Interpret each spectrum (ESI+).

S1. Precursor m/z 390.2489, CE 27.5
{"data": {"67.055": [88, "C5H7+"], "70.066": 55, "81.071": [85, "C6H9+"], "85.029": [51, "C4H5O2+"], "85.065": [105, "C5H9O+"], "86.097": 54, "93.071": [97, "C7H9+"], "95.086": [88, "C7H11+"], "99.081": [999, "C6H11O+"], "107.086": [84, "C8H11+"], "109.102": [174, "C8H13+"], "133.101": [204, "C10H13+"], "135.117": [116, "C10H15+"], "175.149": [53, "C13H19+"], "193.159": [799, "C13H21O+ (loss of C6H15NO6)"], "227.088": 111, "228.093": 127, "307.061": 54}}
Annotation: C19H36NO7+; most likely C19H32O7 as [M+NH4]+. No structure assigned.

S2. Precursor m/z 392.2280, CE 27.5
{"data": {"57.071": [81, "C4H9+"], "69.034": [67, "C4H5O+"], "69.071": [85, "C5H9+"], "79.055": [330, "C6H7+"], "83.050": [84, "C5H7O+"], "85.029": [312, "C4H5O2+"], "93.071": [370, "C7H9+"], "97.029": [97, "C5H5O2+"], "97.065": [57, "C6H9O+"], "107.086": [114, "C8H11+"], "125.060": [180, "C7H9O2+"], "127.039": [57, "C6H7O3+"], "133.101": [75, "C10H13+"], "135.117": [999, "C10H15+"], "139.076": [90, "C8H11O2+"], "149.133": [108, "C11H17+"], "177.128": [143, "C12H17O+"], "195.138": [762, "C12H19O2+ (loss of C6H15NO6)"]}}
Annotation: [M+NH4]+, C18H30O8, CCC=CCC1C(CC(=O)O)CCC1OC1OC(CO)C(O)C(O)C1O, 2-[2-[(Z)-pent-2-enyl]-3-[3,4,5-trihydroxy-6-(hydroxymethyl)oxan-2-yl]oxycyclopentyl]acetic acid [level 2] Stereochemistry is not determined. (Lipids and lipid-like molecules > Fatty Acyls).

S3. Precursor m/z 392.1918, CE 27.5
{"data": {"70.066": 54, "79.055": [50, "C6H7+"], "85.029": [95, "C4H5O2+"], "103.055": [47, "C8H7+"], "107.050": [381, "C7H7O+"], "135.081": [117, "C9H11O+"], "163.076": [348, "C10H11O2+"], "167.071": [914, "C9H11O3+"], "195.102": [379, "C11H15O3+ (loss of C6H15NO6)"], "213.112": [999, "C11H17O4+ (loss of C6H13NO5)"]}}
Annotation: Composition C17H30NO9+; not identified further. Likely class: Organooxygen compounds.

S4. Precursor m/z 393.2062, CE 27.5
{"data": {"69.071": [201, "C5H9+"], "81.071": [76, "C6H9+"], "123.044": [73, "C7H7O2+"], "131.049": [91, "C9H7O+"], "137.023": [679, "C7H5O3+"], "159.044": [70, "C10H7O2+"], "163.039": [59, "C9H7O3+"], "171.081": [78, "C12H11O+"], "195.081": [61, "C14H11O+ (loss of C11H18O3)"], "199.076": [334, "C13H11O2+ (loss of C12H18O2)"], "223.075": [76, "C15H11O2+ (loss of C10H18O2)"], "227.070": [297, "C14H11O3+ (loss of C11H18O)"], "241.086": [82, "C15H13O3+ (loss of C10H16O)"], "251.070": [212, "C16H11O3+ (loss of C9H18O)"], "269.081": [999, "C16H13O4+ (loss of C9H16)"], "283.097": [69, "C17H15O4+ (loss of C8H14)"], "325.144": [81, "C20H21O4+ (loss of C5H8)"], "393.206": [235, "C25H29O4+ precursor"]}}
Annotation: C25H29O4+; most likely C25H28O4 as [M+H]+. No structure assigned.

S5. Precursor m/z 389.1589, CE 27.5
{"data": {"69.034": [347, "C4H5O+"], "83.050": [485, "C5H7O+"], "99.045": [714, "C5H7O2+"], "109.029": [446, "C6H5O2+"], "127.039": [297, "C6H7O3+"], "135.081": [794, "C9H11O+"], "156.093": [277, "C12H12+•"], "157.102": [209, "C12H13+"], "171.080": [236, "C12H11O+"], "184.088": [218, "C13H12O+•"], "185.096": [286, "C13H13O+"], "199.112": [901, "C14H15O+ (loss of C7H10O6)"], "203.107": [398, "C13H15O2+ (loss of C8H10O5)"], "212.083": [320, "C14H12O2+•"], "215.107": [783, "C14H15O2+ (loss of C7H10O5)"], "227.107": [999, "C15H15O2+ (loss of C6H10O5)"], "227.164": 224, "245.118": [833, "C15H17O3+ (loss of C6H8O4)"]}}
Annotation: Composition C21H25O7+; not identified further. Likely class: Prenol lipids.

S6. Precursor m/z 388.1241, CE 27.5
{"data": {"71.014": [51, "C3H3O2+"], "78.035": [63, "C5H4N+"], "85.029": [166, "C4H5O2+"], "87.045": [51, "C4H7O2+"], "97.029": [102, "C5H5O2+"], "99.008": [46, "C4H3O3+"], "106.029": [310, "C6H4NO+"], "113.024": [40, "C5H5O3+"], "124.040": [999, "C6H6NO2+"], "180.066": [232, "C9H10NO3+"], "198.076": [762, "C9H12NO4+ (loss of C7H10O6)"]}}
Annotation: Composition C16H22NO10+; not identified further.

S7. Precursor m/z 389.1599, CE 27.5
{"data": {"69.034": [324, "C4H5O+"], "83.050": [443, "C5H7O+"], "97.029": [219, "C5H5O2+"], "99.045": [338, "C5H7O2+"], "109.029": [447, "C6H5O2+"], "127.039": [291, "C6H7O3+"], "135.081": [769, "C9H11O+"], "156.094": [267, "C12H12+•"], "171.081": [233, "C12H11O+"], "173.096": [234, "C12H13O+"], "184.089": [229, "C13H12O+•"], "185.096": [265, "C13H13O+"], "199.112": [873, "C14H15O+ (loss of C7H10O6)"], "203.107": [376, "C13H15O2+ (loss of C8H10O5)"], "212.083": [278, "C14H12O2+•"], "215.107": [731, "C14H15O2+ (loss of C7H10O5)"], "227.107": [999, "C15H15O2+ (loss of C6H10O5)"], "245.118": [928, "C15H17O3+ (loss of C6H8O4)"]}}
Annotation: Composition C21H25O7+; not identified further. Likely class: Prenol lipids.

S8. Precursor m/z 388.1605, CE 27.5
{"data": {"79.055": [44, "C6H7+"], "85.029": [88, "C4H5O2+"], "97.029": [53, "C5H5O2+"], "105.019": [77, "C3H5O4+"], "105.070": [999, "C8H9+"], "127.039": [81, "C6H7O3+"], "145.050": [58, "C6H9O4+"]}}
Annotation: C17H26NO9+; most likely C17H22O9 as [M+NH4]+. No structure assigned.
Possible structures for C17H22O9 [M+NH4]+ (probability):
19% CC(OC1OC(COC(=O)CC(=O)O)C(O)C(O)C1O)c1ccccc1 (in silico)
3% O=C(O)CC(=O)OCC1OC(OCCc2ccccc2)C(O)C(O)C1O (in silico)
78% something else

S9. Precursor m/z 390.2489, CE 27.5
{"data": {"55.055": [84, "C4H7+"], "67.055": [69, "C5H7+"], "79.055": [77, "C6H7+"], "81.071": [134, "C6H9+"], "85.029": [81, "C4H5O2+"], "91.055": [66, "C7H7+"], "93.071": [143, "C7H9+"], "95.086": [115, "C7H11+"], "100.113": [70, "C6H14N+"], "105.071": [135, "C8H9+"], "107.086": [249, "C8H11+"], "109.102": [61, "C8H13+"], "119.086": [273, "C9H11+"], "133.101": [553, "C10H13+"], "135.117": [528, "C10H15+"], "175.148": [999, "C13H19+"], "193.159": [468, "C13H21O+ (loss of C6H15NO6)"], "211.169": [292, "C13H23O2+ (loss of C6H13NO5)"]}}
Annotation: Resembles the [M+H]+ spectrum of 3,5,5-Trimethyl-4-[3-(beta-D-glucopyranosyloxy)butyl]-2-cyclohexene-1-one (CC1=CC(=O)CC(C)(C)C1CCC(C)OC1OC(CO)C(O)C(O)C1O, m/z 373.2221); the precursor differs by +H3N. Ion formula C19H36NO7+. Reads as ammonia added, most simply the ammonium adduct of the same compound. Treat the relationship as a lead only.

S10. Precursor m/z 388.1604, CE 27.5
{"data": {"53.040": [68, "C4H5+"], "55.019": [90, "C3H3O+"], "61.029": [61, "C2H5O2+"], "69.034": [352, "C4H5O+"], "73.029": [76, "C3H5O2+"], "81.034": [219, "C5H5O+"], "85.029": [999, "C4H5O2+"], "87.008": [438, "C3H3O3+"], "97.029": [306, "C5H5O2+"], "99.045": [153, "C5H7O2+"], "105.019": [641, "C3H5O4+"], "105.070": [134, "C8H9+"], "109.029": [283, "C6H5O2+"], "127.039": [699, "C6H7O3+"], "145.050": [356, "C6H9O4+"], "159.029": [161, "C6H7O5+"], "231.050": [259, "C9H11O7+ (loss of C8H15NO2)"], "249.061": [72, "C9H13O8+ (loss of C8H13NO)"]}}
Annotation: C17H26NO9+; most likely C17H22O9 as [M+NH4]+. No structure assigned. Likely class: Organooxygen compounds.
Possible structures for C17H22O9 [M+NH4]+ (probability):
15% O=C(O)CC(=O)OCC1OC(OCCc2ccccc2)C(O)C(O)C1O (in silico)
85% something else

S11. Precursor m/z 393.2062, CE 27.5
{"data": {"65.039": [205, "C5H5+"], "69.071": [199, "C5H9+"], "93.034": [173, "C6H5O+"], "121.029": [206, "C7H5O2+"], "131.049": [83, "C9H7O+"], "147.044": [61, "C9H7O2+"], "149.024": [344, "C8H5O3+"], "151.039": [71, "C8H7O3+"], "159.044": [143, "C10H7O2+"], "167.034": [558, "C8H7O4+"], "205.086": [182, "C12H13O3+ (loss of C13H16O)"], "213.091": [81, "C14H13O2+ (loss of C11H16O2)"], "215.107": [75, "C14H15O2+ (loss of C11H14O2)"], "221.081": [249, "C12H13O4+ (loss of C13H16)"], "263.071": [86, "C17H11O3+ (loss of C8H18O)"], "325.144": [60, "C20H21O4+ (loss of C5H8)"], "337.144": [357, "C21H21O4+ (loss of C4H8)"], "393.206": [999, "C25H29O4+ precursor"]}}
Annotation: C25H29O4+; most likely C25H28O4 as [M+H]+. No structure assigned.
Possible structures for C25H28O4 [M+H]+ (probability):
21% CC(C)=CCc1cc(C2CC(=O)c3cc(CC=C(C)C)c(O)cc3O2)ccc1O
15% Glabrol, CC(C)=CCc1cc(C2CC(=O)c3ccc(O)c(CC=C(C)C)c3O2)ccc1O
64% something else

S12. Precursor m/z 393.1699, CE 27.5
{"data": {"119.049": [43, "C8H7O+"], "131.013": 52, "147.044": [241, "C9H7O2+"], "149.024": [943, "C8H5O3+"], "167.034": [999, "C8H7O4+"], "269.081": [542, "C16H13O4+ (loss of C8H12O)"]}}
Annotation: C24H25O5+; most likely C24H24O5 as [M+H]+. No structure assigned.

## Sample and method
Source given for the study: Rhynchosia volubilis
Instrument: Q Exactive
Project: Reference metabolome of Rhynchosia volubilis, several tissues, redundant spectra removed
